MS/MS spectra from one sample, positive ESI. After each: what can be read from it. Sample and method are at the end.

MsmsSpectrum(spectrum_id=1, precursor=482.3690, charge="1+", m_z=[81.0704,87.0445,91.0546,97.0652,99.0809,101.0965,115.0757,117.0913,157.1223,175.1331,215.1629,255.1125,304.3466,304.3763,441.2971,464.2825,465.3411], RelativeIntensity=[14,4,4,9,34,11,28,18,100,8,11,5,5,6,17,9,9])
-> Ion C24H52NO8+, likely [M+NH4]+ of C24H48O8; structure open. Confidence 0.96. RT = 6.4 min.
Possible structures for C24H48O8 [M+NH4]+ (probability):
  C=CCOCC(C)OCC(C)OCC(C)OCC(C)OCC(C)OCC(C)OCC(C)O (in silico), p=0.16
  1,5,9,13,17,21,25,29-octaoxacyclodotriacontane, C1COCCCOCCCOCCCOCCCOCCCOCCCOCCCOC1, p=0.05
  CCC(C)(C)C(=O)OCCCOCCCOCCCOCCCOCCCOCCCO, p=0.05
  not listed, p=0.74
Fragment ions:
  465.3411 = C24H49O8+
  175.1331 = C9H19O3+
  157.1223 = C9H17O2+
  117.0913 = C6H13O2+
  115.0757 = C6H11O2+
  101.0965 = C6H13O+
  99.0809 = C6H11O+
  97.0652 = C6H9O+
  91.0546 = C7H7+
  87.0445 = C4H7O2+
  81.0704 = C6H9+

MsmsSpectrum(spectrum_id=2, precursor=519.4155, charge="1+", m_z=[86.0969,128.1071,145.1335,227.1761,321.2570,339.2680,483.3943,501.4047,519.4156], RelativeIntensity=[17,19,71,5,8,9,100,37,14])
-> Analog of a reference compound (CC(CCC(=O)N1CCNCC1)C1CCC2C3CCC4CC(O)CCC4(C)C3CC(O)C12C); mass difference +58.0419, +C3H6O. So [M+H]+ of C31H54N2O4. The scaffold is a hypothesis. RT = 6.2 min.
Fragment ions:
  519.4156 = C31H55N2O4+ (precursor)
  501.4047 = C31H53N2O3+
  483.3943 = C31H51N2O2+
  227.1761 = C12H23N2O2+
  145.1335 = C7H17N2O+

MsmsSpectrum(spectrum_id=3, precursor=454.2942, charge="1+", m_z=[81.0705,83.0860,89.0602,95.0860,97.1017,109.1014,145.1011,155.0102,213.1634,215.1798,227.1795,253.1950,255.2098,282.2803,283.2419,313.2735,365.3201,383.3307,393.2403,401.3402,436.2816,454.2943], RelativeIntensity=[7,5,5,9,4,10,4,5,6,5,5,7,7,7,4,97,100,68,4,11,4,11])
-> Level 3: LPE 16:0 | C21H44NO7P | [M+H]+. RT = 6.5 min.
Fragment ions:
  454.2943 = C21H45NO7P+ (precursor)
  436.2816 = C21H43NO6P+
  393.2403 = C19H38O6P+
  313.2735 = C19H37O3+
  282.2803 = C18H36NO+
  255.2098 = C19H27+
  227.1795 = C17H23+
  215.1798 = C16H23+
  213.1634 = C16H21+
  155.0102 = C3H8O5P+
  145.1011 = C11H13+
  109.1014 = C8H13+
  97.1017 = C7H13+
  95.0860 = C7H11+
  89.0602 = C4H9O2+
  83.0860 = C6H11+
  81.0705 = C6H9+

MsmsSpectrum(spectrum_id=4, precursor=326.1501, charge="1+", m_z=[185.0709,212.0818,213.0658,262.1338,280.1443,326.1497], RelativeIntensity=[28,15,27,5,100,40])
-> Ion C18H20N3O3+, likely [M+H]+ of C18H19N3O3; structure open. Confidence 1.00. RT = 6.4 min.
Possible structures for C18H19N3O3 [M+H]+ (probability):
  CCC(C)C(NC(=O)c1cc2c(cn1)[nH]c1ccccc12)C(=O)O, p=0.05
  CC(C)CC(NC(=O)c1nccc2c1[nH]c1ccccc12)C(=O)O (in silico), p=0.04
  CC(C)CC(NC(=O)c1cc2c(cn1)[nH]c1ccccc12)C(=O)O, p=0.03
  not listed, p=0.88
Fragment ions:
  326.1497 = C18H20N3O3+ (precursor)
  280.1443 = C17H18N3O+
  262.1338 = C17H16N3+
  213.0658 = C12H9N2O2+
  212.0818 = C12H10N3O+
  185.0709 = C11H9N2O+

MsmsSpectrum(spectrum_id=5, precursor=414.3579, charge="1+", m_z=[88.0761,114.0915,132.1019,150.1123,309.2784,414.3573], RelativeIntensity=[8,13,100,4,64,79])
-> Composition C24H48NO4+; not identified further. Class: Fatty Acyls. Confidence 1.00. RT = 6.3 min.
Fragment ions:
  414.3573 = C24H48NO4+ (precursor)
  309.2784 = C20H37O2+
  150.1123 = C6H16NO3+
  132.1019 = C6H14NO2+
  114.0915 = C6H12NO+
  88.0761 = C4H10NO+

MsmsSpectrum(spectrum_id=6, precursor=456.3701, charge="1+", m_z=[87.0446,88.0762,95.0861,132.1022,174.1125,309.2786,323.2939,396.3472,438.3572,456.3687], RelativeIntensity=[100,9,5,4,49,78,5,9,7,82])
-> Ion C26H50NO5+, likely [M+H]+ of C26H49NO5; structure open. Confidence 0.83. RT = 6.4 min.
Possible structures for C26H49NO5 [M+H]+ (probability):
  CCCCCCCCC=CCCCCCCCC(=O)OCCN(CCO)CCOC(C)=O (in silico), p=0.22
  not listed, p=0.78
Fragment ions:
  456.3687 = C26H50NO5+ (precursor)
  438.3572 = C26H48NO4+
  396.3472 = C24H46NO3+
  323.2939 = C21H39O2+
  309.2786 = C20H37O2+
  174.1125 = C8H16NO3+
  132.1022 = C6H14NO2+
  95.0861 = C7H11+
  88.0762 = C4H10NO+
  87.0446 = C4H7O2+

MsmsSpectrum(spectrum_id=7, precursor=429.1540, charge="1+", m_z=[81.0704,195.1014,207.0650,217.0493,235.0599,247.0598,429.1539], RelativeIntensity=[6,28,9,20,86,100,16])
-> Composition C23H25O8+; not identified further. Confidence 0.90. RT = 6.3 min.
Fragment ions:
  429.1539 = C23H25O8+ (precursor)
  247.0598 = C13H11O5+
  235.0599 = C12H11O5+
  217.0493 = C12H9O4+
  207.0650 = C11H11O4+
  195.1014 = C11H15O3+
  81.0704 = C6H9+

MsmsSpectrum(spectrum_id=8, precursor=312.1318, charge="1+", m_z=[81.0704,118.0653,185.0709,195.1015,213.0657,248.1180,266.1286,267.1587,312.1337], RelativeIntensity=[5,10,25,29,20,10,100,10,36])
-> Ion C17H18N3O3+, likely [M+H]+ of C17H17N3O3; structure open. Confidence 0.97. RT = 6.3 min.
Possible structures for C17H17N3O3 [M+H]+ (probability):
  CC(C)C(NC(=O)c1cc2c(cn1)[nH]c1ccccc12)C(=O)O, p=0.31
  CC(C)C(NC(=O)c1nccc2c1[nH]c1ccccc12)C(=O)O (in silico), p=0.09
  not listed, p=0.60
Fragment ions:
  312.1337 = C17H18N3O3+ (precursor)
  266.1286 = C16H16N3O+
  248.1180 = C16H14N3+
  213.0657 = C12H9N2O2+
  195.1015 = C11H15O3+
  185.0709 = C11H9N2O+
  118.0653 = C8H8N+
  81.0704 = C6H9+

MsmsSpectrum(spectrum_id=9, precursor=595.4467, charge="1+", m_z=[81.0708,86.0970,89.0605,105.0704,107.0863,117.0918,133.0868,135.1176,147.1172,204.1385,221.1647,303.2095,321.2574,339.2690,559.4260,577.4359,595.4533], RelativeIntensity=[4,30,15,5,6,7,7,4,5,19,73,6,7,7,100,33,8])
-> Best ion formula, uncertain: C37H59N2O4+. Confidence 0.90. RT = 6.6 min.
Fragment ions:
  595.4533 = C37H59N2O4+ (precursor)
  577.4359 = C37H57N2O3+
  559.4260 = C37H55N2O2+
  339.2690 = C24H35O+
  321.2574 = C24H33+
  303.2095 = C23H27+
  221.1647 = C13H21N2O+
  204.1385 = C13H18NO+
  147.1172 = C11H15+
  135.1176 = C10H15+
  117.0918 = C6H13O2+
  107.0863 = C8H11+
  105.0704 = C8H9+
  86.0970 = C5H12N+
  81.0708 = C6H9+

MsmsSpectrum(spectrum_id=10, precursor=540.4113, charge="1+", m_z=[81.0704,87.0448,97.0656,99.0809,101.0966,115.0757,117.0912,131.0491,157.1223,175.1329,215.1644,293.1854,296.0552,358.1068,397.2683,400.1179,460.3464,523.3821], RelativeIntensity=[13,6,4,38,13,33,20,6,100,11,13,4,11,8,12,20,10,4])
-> Ion C27H58NO9+, likely [M+NH4]+ of C27H54O9; structure open. Class: Organooxygen compounds. Confidence 0.94. RT = 6.5 min.
Possible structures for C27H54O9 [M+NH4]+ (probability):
  C=CCOCC(C)OCC(C)OCC(C)OCC(C)OCC(C)OCC(C)OCC(C)OCC(C)O (in silico), p=0.20
  not listed, p=0.80
Fragment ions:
  523.3821 = C27H55O9+
  215.1644 = C12H23O3+
  175.1329 = C9H19O3+
  157.1223 = C9H17O2+
  131.0491 = C9H7O+
  117.0912 = C6H13O2+
  115.0757 = C6H11O2+
  101.0966 = C6H13O+
  99.0809 = C6H11O+
  97.0656 = C6H9O+
  87.0448 = C4H7O2+
  81.0704 = C6H9+

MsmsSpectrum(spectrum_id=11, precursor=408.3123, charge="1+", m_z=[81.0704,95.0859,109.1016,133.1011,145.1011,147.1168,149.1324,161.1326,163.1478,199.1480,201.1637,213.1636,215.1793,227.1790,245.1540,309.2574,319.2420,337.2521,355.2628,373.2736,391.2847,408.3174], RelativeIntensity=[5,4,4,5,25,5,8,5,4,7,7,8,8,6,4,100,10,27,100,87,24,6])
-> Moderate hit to 12-Ketolithocholic acid, CC(CCC(=O)O)C1CCC2C3CCC4CC(O)CCC4(C)C3CC(=O)C12C; C24H38O4 as [M+NH4]+. The formula is firmer than the structure. Compound class: Steroids and steroid derivatives. RT = 6.3 min.
Fragment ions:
  391.2847 = C24H39O4+
  373.2736 = C24H37O3+
  355.2628 = C24H35O2+
  337.2521 = C24H33O+
  309.2574 = C23H33+
  215.1793 = C16H23+
  213.1636 = C16H21+
  201.1637 = C15H21+
  199.1480 = C15H19+
  163.1478 = C12H19+
  161.1326 = C12H17+
  149.1324 = C11H17+
  147.1168 = C11H15+
  145.1011 = C11H13+
  133.1011 = C10H13+
  109.1016 = C8H13+
  95.0859 = C7H11+
  81.0704 = C6H9+

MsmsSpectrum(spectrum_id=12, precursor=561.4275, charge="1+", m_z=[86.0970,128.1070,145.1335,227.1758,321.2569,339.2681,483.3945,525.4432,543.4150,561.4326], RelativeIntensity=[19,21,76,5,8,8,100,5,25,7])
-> Ion C33H57N2O5+, likely [M+H]+ of C33H56N2O5; structure open. Class: Steroids and steroid derivatives. Confidence 0.95. RT = 6.6 min.
Possible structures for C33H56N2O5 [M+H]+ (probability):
  CC(=O)NCCCCCNC(=O)CCC(C)C1CCC2C3CCC4CC(OC(C)=O)CCC4(C)C3CC(O)C12C (in silico), p=0.19
  CC(=O)NCCCCCNC(=O)CCC(C)C1CCC2C3CCC4CC(O)CCC4(C)C3CC(OC(C)=O)C12C (in silico), p=0.03
  not listed, p=0.78
Fragment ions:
  561.4326 = C33H57N2O5+ (precursor)
  543.4150 = C33H55N2O4+
  483.3945 = C31H51N2O2+
  339.2681 = C24H35O+
  227.1758 = C12H23N2O2+
  145.1335 = C7H17N2O+
  128.1070 = C7H14NO+
  86.0970 = C5H12N+

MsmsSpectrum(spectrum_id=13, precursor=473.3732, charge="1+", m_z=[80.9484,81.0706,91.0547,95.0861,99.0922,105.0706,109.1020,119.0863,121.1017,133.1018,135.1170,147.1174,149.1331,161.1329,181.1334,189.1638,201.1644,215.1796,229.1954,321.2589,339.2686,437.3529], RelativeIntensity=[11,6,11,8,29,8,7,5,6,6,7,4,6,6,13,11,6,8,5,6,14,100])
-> Formula only (level 4): C29H48N2O3, [M+H]+. RT = 6.5 min.
Fragment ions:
  437.3529 = C29H45N2O+
  339.2686 = C24H35O+
  229.1954 = C17H25+
  215.1796 = C16H23+
  201.1644 = C15H21+
  189.1638 = C14H21+
  181.1334 = C10H17N2O+
  161.1329 = C12H17+
  149.1331 = C11H17+
  147.1174 = C11H15+
  135.1170 = C10H15+
  133.1018 = C10H13+
  121.1017 = C9H13+
  119.0863 = C9H11+
  109.1020 = C8H13+
  105.0706 = C8H9+
  99.0922 = C5H11N2+
  95.0861 = C7H11+
  91.0547 = C7H7+
  81.0706 = C6H9+

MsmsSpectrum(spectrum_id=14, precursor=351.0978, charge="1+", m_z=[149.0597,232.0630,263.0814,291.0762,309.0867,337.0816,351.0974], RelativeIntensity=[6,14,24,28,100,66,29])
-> Ion C19H15N2O5+, likely [M+H]+ of C19H14N2O5; structure open. Confidence 0.98. RT = 6.4 min.
Possible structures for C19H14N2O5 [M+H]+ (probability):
  COC(=O)c1cc2c([nH]c3ccccc32)c(-c2ccc(C(=O)OC)o2)n1 (in silico), p=0.16
  not listed, p=0.84
Fragment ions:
  351.0974 = C19H15N2O5+ (precursor)
  337.0816 = C18H13N2O5+
  309.0867 = C17H13N2O4+
  291.0762 = C17H11N2O3+
  263.0814 = C16H11N2O2+
  232.0630 = C15H8N2O+•
  149.0597 = C9H9O2+

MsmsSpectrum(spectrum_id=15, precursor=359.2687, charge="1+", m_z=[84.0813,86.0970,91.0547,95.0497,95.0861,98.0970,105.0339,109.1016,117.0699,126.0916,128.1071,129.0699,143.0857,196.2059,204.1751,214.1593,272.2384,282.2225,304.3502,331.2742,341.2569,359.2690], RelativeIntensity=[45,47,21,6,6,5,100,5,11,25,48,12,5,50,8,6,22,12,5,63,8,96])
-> Best ion formula, uncertain: C22H35N2O2+. Confidence 0.61. RT = 6.4 min.
Fragment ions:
  359.2690 = C22H35N2O2+ (precursor)
  331.2742 = C21H35N2O+
  282.2225 = C20H28N+
  272.2384 = C19H30N+
  214.1593 = C15H20N+
  204.1751 = C14H22N+
  196.2059 = C13H26N+
  143.0857 = C11H11+
  129.0699 = C10H9+
  128.1071 = C7H14NO+
  126.0916 = C7H12NO+
  117.0699 = C9H9+
  109.1016 = C8H13+
  105.0339 = C7H5O+
  98.0970 = C6H12N+
  95.0861 = C7H11+
  95.0497 = C6H7O+
  91.0547 = C7H7+
  86.0970 = C5H12N+
  84.0813 = C5H10N+

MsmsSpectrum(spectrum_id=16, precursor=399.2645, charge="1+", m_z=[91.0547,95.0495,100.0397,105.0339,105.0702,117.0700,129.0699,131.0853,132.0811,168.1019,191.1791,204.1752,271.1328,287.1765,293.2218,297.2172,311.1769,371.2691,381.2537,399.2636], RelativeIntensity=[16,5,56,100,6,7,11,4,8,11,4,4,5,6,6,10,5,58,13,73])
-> Composition C24H35N2O3+; not identified further. Confidence 0.99. RT = 6.6 min.
Fragment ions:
  399.2636 = C24H35N2O3+ (precursor)
  381.2537 = C24H33N2O2+
  371.2691 = C23H35N2O2+
  311.1769 = C19H23N2O2+
  297.2172 = C16H29N2O3+
  293.2218 = C17H29N2O2+
  287.1765 = C17H23N2O2+
  271.1328 = C17H19O3+
  204.1752 = C14H22N+
  191.1791 = C14H23+
  168.1019 = C9H14NO2+
  132.0811 = C9H10N+
  131.0853 = C10H11+
  129.0699 = C10H9+
  117.0700 = C9H9+
  105.0702 = C8H9+
  105.0339 = C7H5O+
  100.0397 = C4H6NO2+
  95.0495 = C6H7O+
  91.0547 = C7H7+

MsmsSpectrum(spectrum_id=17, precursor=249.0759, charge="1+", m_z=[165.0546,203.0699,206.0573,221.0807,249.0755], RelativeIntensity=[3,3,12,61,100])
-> Composition C13H13O5+; not identified further. Confidence 0.99. RT = 6.3 min.
Fragment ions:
  249.0755 = C13H13O5+ (precursor)
  221.0807 = C12H13O4+
  206.0573 = C11H10O4+•
  203.0699 = C12H11O3+
  165.0546 = C9H9O3+

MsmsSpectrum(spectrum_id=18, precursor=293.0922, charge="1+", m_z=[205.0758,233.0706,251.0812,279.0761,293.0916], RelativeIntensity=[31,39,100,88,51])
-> Ion C17H13N2O3+, likely [M+H]+ of C17H12N2O3; structure open. Confidence 0.99. RT = 6.3 min.
Possible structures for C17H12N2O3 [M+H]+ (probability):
  methyl 1-(furan-3-yl)-9H-pyrido[3,4-b]indole-3-carboxylate, COC(=O)c1cc2c([nH]c3ccccc32)c(-c2ccoc2)n1, p=0.38
  methyl 1-(furan-2-yl)-9H-pyrido[3,4-b]indole-3-carboxylate, COC(=O)c1cc2c([nH]c3ccccc32)c(-c2ccco2)n1, p=0.21
  not listed, p=0.41
Fragment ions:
  293.0916 = C17H13N2O3+ (precursor)
  279.0761 = C16H11N2O3+
  251.0812 = C15H11N2O2+
  233.0706 = C15H9N2O+
  205.0758 = C14H9N2+

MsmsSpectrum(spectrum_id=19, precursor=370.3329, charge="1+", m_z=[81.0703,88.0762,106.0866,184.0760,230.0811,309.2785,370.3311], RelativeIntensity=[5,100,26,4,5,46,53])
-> [M+H]+ of FA 18:1 amide of diethanolamine, C22H43NO3. Confidence 0.94. RT = 6.4 min.
Fragment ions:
  370.3311 = C22H44NO3+ (precursor)
  309.2785 = C20H37O2+
  106.0866 = C4H12NO2+
  88.0762 = C4H10NO+
  81.0703 = C6H9+

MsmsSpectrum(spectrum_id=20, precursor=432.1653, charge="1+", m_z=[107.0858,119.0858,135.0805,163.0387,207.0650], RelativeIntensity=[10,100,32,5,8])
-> Ion C22H26NO8+, likely [M+NH4]+ of C22H22O8; structure open. Confidence 0.83. RT = 6.3 min.
Possible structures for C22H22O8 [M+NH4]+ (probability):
  Podophyllotoxin, COc1cc(C2c3cc4c(cc3C(O)C3COC(=O)C23)OCO4)cc(OC)c1OC, p=0.17
  not listed, p=0.83
Fragment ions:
  207.0650 = C11H11O4+
  163.0387 = C9H7O3+
  135.0805 = C9H11O+
  119.0858 = C9H11+
  107.0858 = C8H11+

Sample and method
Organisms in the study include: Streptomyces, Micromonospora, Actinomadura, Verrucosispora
Instrument: Q Exactive
Material: bacterial culture crude extract
Extract: ethyl acetate
Time: 7 days
Method: Q Exactive, C18, positive mode
Strain: PTE-028
Medium: medium A1
Data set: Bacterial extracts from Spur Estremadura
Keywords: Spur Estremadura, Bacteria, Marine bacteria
